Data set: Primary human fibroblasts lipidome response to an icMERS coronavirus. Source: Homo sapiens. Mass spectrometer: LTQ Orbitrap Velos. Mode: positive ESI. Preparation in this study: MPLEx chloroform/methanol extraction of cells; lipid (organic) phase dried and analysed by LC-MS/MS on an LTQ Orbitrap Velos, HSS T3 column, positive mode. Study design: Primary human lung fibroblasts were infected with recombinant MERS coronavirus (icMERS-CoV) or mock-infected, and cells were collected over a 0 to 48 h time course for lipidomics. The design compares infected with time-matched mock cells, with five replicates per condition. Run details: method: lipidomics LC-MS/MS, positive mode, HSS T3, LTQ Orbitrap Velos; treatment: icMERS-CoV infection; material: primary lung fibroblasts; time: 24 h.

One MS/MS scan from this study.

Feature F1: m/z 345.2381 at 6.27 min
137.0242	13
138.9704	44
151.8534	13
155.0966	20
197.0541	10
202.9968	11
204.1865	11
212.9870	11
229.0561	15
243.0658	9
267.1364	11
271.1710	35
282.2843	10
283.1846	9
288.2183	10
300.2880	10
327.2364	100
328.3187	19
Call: Unknown.
